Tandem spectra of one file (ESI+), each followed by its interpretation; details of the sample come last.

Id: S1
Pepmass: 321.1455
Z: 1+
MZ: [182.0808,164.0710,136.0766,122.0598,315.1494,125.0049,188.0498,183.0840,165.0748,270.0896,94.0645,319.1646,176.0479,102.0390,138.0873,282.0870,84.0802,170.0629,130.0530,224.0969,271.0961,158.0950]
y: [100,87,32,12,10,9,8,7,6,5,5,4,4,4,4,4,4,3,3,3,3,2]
Ion formula C16H21N2O5+; adduct and structure open. Confidence 0.98. Retention time: 171 s.
Assigned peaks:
  182.0808 C9H12NO3+
  164.0710 C9H10NO2+
  136.0766 C8H10NO+
  122.0598 C7H8NO+
  94.0645 C6H8N+

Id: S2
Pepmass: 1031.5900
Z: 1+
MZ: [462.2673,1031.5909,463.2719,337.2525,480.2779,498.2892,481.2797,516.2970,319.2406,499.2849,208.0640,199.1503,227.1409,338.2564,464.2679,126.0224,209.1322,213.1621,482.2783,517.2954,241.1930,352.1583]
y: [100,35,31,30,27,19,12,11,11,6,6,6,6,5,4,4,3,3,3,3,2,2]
Ion formula C52H91N2O14S2+; adduct and structure open. Class: Steroids and steroid derivatives. Confidence 1.00. Retention time: 237 s.
Assigned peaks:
  1031.5909 C52H91N2O14S2+ (precursor)
  480.2779 C26H42NO5S+
  464.2679 C22H42NO7S+
  462.2673 C26H40NO4S+
  319.2406 C16H35N2O2S+
  208.0640 C7H14NO4S+
  126.0224 C2H8NO3S+
Chance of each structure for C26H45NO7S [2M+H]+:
  0.30 Taurocholic acid, CC(CCC(=O)NCCS(=O)(=O)O)C1CCC2C3C(O)CC4CC(O)CCC4(C)C3CC(O)C12C
  0.03 CC1CC(O)CC2CC(O)C3C(CC(O)C4(C)C(C(C)CCC(=O)NCCS(=O)(=O)O)CCC34)C12
  0.67 other

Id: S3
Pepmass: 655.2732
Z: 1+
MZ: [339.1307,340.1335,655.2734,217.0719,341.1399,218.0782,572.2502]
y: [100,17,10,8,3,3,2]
Ion formula C34H40N4NaO8+; adduct and structure open. This ion alone may not settle the call. Confidence 0.97. Retention time: 212 s.
Assigned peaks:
  655.2734 C34H40N4NaO8+ (precursor)
  217.0719 C10H9N4O2+

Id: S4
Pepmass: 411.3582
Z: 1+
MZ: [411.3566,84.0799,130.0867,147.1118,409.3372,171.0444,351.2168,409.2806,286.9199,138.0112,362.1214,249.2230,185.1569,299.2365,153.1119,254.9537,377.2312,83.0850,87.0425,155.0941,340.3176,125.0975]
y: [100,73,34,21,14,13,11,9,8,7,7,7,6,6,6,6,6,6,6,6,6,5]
Likely formula C24H46N2O3 ([M+H]+, ion C24H47N2O3+). Class: Carboxylic acids and derivatives. Confidence 0.96. Retention time: 371 s.
Assigned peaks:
  411.3566 C24H47N2O3+ (precursor)
  147.1118 C6H15N2O2+
  130.0867 C6H12NO2+
  84.0799 C5H10N+
  83.0850 C6H11+

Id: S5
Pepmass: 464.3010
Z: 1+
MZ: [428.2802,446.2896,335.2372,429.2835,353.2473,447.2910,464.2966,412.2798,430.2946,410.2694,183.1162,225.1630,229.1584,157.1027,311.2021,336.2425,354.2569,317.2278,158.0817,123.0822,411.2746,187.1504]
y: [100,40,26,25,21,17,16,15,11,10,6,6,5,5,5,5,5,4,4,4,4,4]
Ion formula C26H42NO6+; adduct and structure open. Class: Steroids and steroid derivatives. Confidence 1.00. Retention time: 249 s.
Assigned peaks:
  464.2966 C26H42NO6+ (precursor)
  446.2896 C26H40NO5+
  428.2802 C26H38NO4+
  410.2694 C26H36NO3+
  353.2473 C24H33O2+
  335.2372 C24H31O+
  229.1584 C16H21O+
  225.1630 C17H21+
  183.1162 C14H15+
  158.0817 C7H12NO3+

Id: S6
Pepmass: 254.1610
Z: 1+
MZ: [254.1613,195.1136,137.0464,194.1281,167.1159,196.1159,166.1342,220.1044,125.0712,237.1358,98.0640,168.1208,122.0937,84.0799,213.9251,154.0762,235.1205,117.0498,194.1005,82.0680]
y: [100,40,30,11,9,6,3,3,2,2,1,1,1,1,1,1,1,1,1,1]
Likely formula C11H19N5O2 ([M+H]+, ion C11H20N5O2+). Class: Carboxylic acids and derivatives. Confidence 0.96. Retention time: 42 s.
Assigned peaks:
  254.1613 C11H20N5O2+ (precursor)
  195.1136 C10H15N2O2+
  194.1281 C10H16N3O+
  167.1159 C7H13N5+•
  166.1342 C9H16N3+
  137.0464 C5H5N4O+
  125.0712 C6H9N2O+
Chance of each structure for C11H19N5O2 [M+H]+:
  0.51 Verpacamide A, NC(N)=NCCCC1NC(=O)C2CCCN2C1=O
  0.49 other

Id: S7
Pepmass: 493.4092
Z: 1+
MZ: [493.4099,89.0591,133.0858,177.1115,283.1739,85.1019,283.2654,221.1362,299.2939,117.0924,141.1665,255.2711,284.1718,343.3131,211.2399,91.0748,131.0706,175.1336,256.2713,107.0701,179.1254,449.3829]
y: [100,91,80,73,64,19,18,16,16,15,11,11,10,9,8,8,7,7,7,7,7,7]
Likely formula C27H56O7 ([M+H]+, ion C27H57O7+). Class: Organooxygen compounds. Confidence 0.94. Retention time: 460 s.
Assigned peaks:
  493.4099 C27H57O7+ (precursor)
  449.3829 C25H53O6+
  299.2939 C19H39O2+
  175.1336 C9H19O3+
  131.0706 C6H11O3+
  107.0701 C4H11O3+
  91.0748 C4H11O2+
  85.1019 C6H13+
Chance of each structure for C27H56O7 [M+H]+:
  0.45 CCCCCCCCCCCCCCCOCCOCCOCCOCCOCCOCCO
  0.04 CC(C)CCCC(C)CCCC(C)CCOCCOCCOCCOCCOCCOCCO
  0.51 other

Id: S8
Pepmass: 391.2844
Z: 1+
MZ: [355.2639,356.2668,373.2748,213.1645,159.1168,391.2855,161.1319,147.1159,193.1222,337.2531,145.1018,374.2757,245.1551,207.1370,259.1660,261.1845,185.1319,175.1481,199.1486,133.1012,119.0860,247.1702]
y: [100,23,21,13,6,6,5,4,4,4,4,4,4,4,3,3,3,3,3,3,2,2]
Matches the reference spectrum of cholic acid. Formula C24H40O5, ion [M+H-H2O]+, structure CC(CCC(=O)O)C1CCC2C3C(O)CC4CC(O)CCC4(C)C3CC(O)C12C. The spectrum does not separate it from CC(CCC(=O)O)C1CCC2(O)C3C(O)CC4CC(O)CCC4(C)C3CCC12C. Retention time: 287 s.
Assigned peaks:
  391.2855 C24H39O4+ (precursor)
  373.2748 C24H37O3+
  355.2639 C24H35O2+
  337.2531 C24H33O+
  213.1645 C16H21+
  207.1370 C13H19O2+
  199.1486 C15H19+
  193.1222 C12H17O2+
  185.1319 C14H17+
  175.1481 C13H19+
  161.1319 C12H17+
  159.1168 C12H15+
  147.1159 C11H15+
  145.1018 C11H13+
  133.1012 C10H13+
  119.0860 C9H11+

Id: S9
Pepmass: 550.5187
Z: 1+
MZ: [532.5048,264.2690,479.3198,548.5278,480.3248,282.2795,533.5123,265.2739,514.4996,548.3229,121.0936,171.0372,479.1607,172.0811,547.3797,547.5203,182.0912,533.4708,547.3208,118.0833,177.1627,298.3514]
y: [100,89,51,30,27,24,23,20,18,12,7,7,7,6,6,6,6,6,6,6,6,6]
Head-group and chain ions give ceramide: Cer 18:1;O2/17:1, C35H67NO3, [M+H]+. Retention time: 589 s.
Assigned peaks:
  514.4996 C35H64NO+
  282.2795 C18H36NO+
  264.2690 C18H34N+
  177.1627 C13H21+

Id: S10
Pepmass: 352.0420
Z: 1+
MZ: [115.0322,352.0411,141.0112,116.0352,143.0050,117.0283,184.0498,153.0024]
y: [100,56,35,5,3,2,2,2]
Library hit: Meloxicam; C14H13N3O4S2; [M+H]+; c1(C)cnc(NC(=O)C2=C(O)c3ccccc3S(=O)(=O)N2C)s1. Ambiguous: Cc1cnc(NC(=O)C2C(=O)c3ccccc3S(=O)(=O)N2C)s1 fits too. Retention time: 282 s.
Assigned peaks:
  352.0411 C14H14N3O4S2+ (precursor)
  184.0498 C10H6N3O+
  141.0112 C5H5N2OS+
  115.0322 C4H7N2S+

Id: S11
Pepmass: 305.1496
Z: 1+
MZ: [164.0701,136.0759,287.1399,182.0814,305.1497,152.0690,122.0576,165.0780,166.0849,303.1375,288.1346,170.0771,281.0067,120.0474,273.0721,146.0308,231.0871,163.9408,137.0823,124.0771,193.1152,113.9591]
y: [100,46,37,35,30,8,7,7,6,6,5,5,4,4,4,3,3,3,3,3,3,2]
Ion formula C16H21N2O4+; adduct and structure open. Class: Pyridines and derivatives. Confidence 1.00. Retention time: 186 s.
Assigned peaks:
  305.1497 C16H21N2O4+ (precursor)
  287.1399 C16H19N2O3+
  182.0814 C9H12NO3+
  164.0701 C9H10NO2+
  136.0759 C8H10NO+

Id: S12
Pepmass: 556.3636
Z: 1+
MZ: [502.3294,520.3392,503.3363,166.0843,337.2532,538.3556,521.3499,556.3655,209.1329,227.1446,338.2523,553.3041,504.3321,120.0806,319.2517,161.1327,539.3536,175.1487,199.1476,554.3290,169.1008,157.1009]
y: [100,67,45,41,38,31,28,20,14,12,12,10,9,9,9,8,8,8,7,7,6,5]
Phe-CA, CC(CCC(=O)NC(Cc1ccccc1)C(=O)O)C1CCC2C3C(O)CC4CC(O)CCC4(C)C3CC(O)C12C or a close isomer (C33H49NO6, [M+H]+). Class: Steroids and steroid derivatives. Confidence 0.93. Retention time: 307 s.
Assigned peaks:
  556.3655 C33H50NO6+ (precursor)
  521.3499 C33H47NO4+•
  503.3363 C30H47O6+
  338.2523 C16H36NO6+
  337.2532 C24H33O+
  209.1329 C16H17+
  199.1476 C15H19+
  175.1487 C13H19+
  169.1008 C13H13+
  161.1327 C12H17+
  157.1009 C12H13+
  120.0806 C8H10N+
Chance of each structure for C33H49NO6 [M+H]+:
  0.43 Phe-CA, CC(CCC(=O)NC(Cc1ccccc1)C(=O)O)C1CCC2C3C(O)CC4CC(O)CCC4(C)C3CC(O)C12C
  0.57 other

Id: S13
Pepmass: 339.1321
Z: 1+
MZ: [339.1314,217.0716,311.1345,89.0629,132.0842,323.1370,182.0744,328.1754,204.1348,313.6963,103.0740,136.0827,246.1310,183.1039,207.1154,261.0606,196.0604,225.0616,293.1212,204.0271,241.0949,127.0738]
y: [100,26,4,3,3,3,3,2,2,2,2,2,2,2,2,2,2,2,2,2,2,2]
Ion formula C17H20N2NaO4+; adduct and structure open. This ion alone may not settle the call. Confidence 0.97. Retention time: 212 s.
Assigned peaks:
  339.1314 C17H20N2NaO4+ (precursor)
  241.0949 C12H14N2NaO2+
  217.0716 C10H12NNaO3+•
  204.0271 C8H7NNaO4+
  196.0604 C9H10NO4+
  127.0738 C5H12NaO2+

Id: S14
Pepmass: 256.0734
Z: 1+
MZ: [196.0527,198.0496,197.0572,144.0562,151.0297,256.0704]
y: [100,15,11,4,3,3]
Likely formula C12H14ClNO3 ([M+H]+, ion C12H15ClNO3+). Confidence 0.98. Retention time: 206 s.
Assigned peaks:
  256.0704 C12H15ClNO3+ (precursor)
  196.0527 C10H11ClNO+
Chance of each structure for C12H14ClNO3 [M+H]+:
  0.38 4-acetamido-3-(4-chlorophenyl)butanoic acid, CC(=O)NCC(CC(=O)O)c1ccc(Cl)cc1
  0.62 other

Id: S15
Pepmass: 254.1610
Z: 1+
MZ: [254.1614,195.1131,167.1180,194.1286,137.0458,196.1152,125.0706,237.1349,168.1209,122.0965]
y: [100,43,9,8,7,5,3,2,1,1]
Ion formula C11H20N5O2+; adduct and structure open. Class: Carboxylic acids and derivatives. Confidence 1.00. Retention time: 71 s.
Assigned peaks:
  254.1614 C11H20N5O2+ (precursor)
  237.1349 C11H17N4O2+
  195.1131 C10H15N2O2+
  194.1286 C10H16N3O+
  167.1180 C9H15N2O+
  137.0458 C5H5N4O+
  125.0706 C6H9N2O+

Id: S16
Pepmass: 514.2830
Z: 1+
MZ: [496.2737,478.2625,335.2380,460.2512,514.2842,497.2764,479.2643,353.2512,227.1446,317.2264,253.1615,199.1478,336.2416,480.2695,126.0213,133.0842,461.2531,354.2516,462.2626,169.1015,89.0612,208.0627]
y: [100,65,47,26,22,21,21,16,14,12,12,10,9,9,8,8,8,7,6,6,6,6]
Ion formula C26H44NO7S+; adduct and structure open. Class: Steroids and steroid derivatives. Confidence 0.99. Retention time: 225 s.
Assigned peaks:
  514.2842 C26H44NO7S+ (precursor)
  496.2737 C26H42NO6S+
  478.2625 C26H40NO5S+
  460.2512 C26H38NO4S+
  353.2512 C21H37O2S+
  335.2380 C24H31O+
  317.2264 C24H29+
  253.1615 C15H25OS+
  199.1478 C15H19+
  169.1015 C13H13+
  126.0213 C2H8NO3S+

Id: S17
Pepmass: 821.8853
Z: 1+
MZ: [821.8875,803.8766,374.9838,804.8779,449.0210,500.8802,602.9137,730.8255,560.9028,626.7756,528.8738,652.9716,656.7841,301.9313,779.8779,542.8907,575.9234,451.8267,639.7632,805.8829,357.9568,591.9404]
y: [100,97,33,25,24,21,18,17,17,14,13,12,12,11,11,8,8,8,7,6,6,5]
Formula C19H26I3N3O9, ion [M+H]+. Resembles Iohexol (CC(=O)N(CC(O)CO)c1c(I)c(C(=O)NCC(O)CO)c(I)c(C(=O)NCC(O)CO)c1I) but not peak for peak; possibly an isomer. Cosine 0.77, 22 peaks. Retention time: 111 s.

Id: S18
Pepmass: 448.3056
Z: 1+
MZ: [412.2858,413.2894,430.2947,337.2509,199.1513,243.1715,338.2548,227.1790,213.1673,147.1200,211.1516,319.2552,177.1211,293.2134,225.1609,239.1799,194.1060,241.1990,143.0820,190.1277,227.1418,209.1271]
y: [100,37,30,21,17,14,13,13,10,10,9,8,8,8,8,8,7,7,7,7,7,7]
Ion formula C26H42NO5+; adduct and structure open. Class: Steroids and steroid derivatives. Confidence 1.00. Retention time: 235 s.
Assigned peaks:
  430.2947 C26H40NO4+
  412.2858 C26H38NO3+
  239.1799 C18H23+
  227.1790 C17H23+

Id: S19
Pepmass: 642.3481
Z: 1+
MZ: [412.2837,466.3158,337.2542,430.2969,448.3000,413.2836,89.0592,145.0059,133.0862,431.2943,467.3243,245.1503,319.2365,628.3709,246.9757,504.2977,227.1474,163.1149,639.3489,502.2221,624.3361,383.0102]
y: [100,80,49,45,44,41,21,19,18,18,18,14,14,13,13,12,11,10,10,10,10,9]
Likely formula C32H51NO12 ([M+H]+, ion C32H52NO12+). Class: Steroids and steroid derivatives. Confidence 0.91. Retention time: 246 s.
Assigned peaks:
  624.3361 C32H50NO11+
  467.3243 C26H45NO6+•
  466.3158 C26H44NO6+
  431.2943 C30H39O2+
  413.2836 C30H37O+
  412.2837 C26H38NO3+
  133.0862 C6H13O3+
  89.0592 C4H9O2+
Chance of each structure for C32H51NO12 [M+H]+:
  0.43 CC(CCC(=O)NCC(=O)O)C1CCC2C3C(O)CC4CC(OC5OC(C(=O)O)C(O)C(O)C5O)CCC4(C)C3CC(O)C12C
  0.05 CC(CCC(=O)NCC(=O)O)C1CCC2C3CCC4CC(OC5OC(C(=O)O)C(O)C(O)C5O)CC(O)C4(C)C3CC(O)C12C
  0.52 other

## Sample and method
Organism: Homo sapiens
MS platform: maXis
Study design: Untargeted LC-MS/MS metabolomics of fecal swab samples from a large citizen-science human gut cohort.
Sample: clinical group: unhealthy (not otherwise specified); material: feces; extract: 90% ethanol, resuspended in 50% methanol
Project: AmericanGut3K dataset
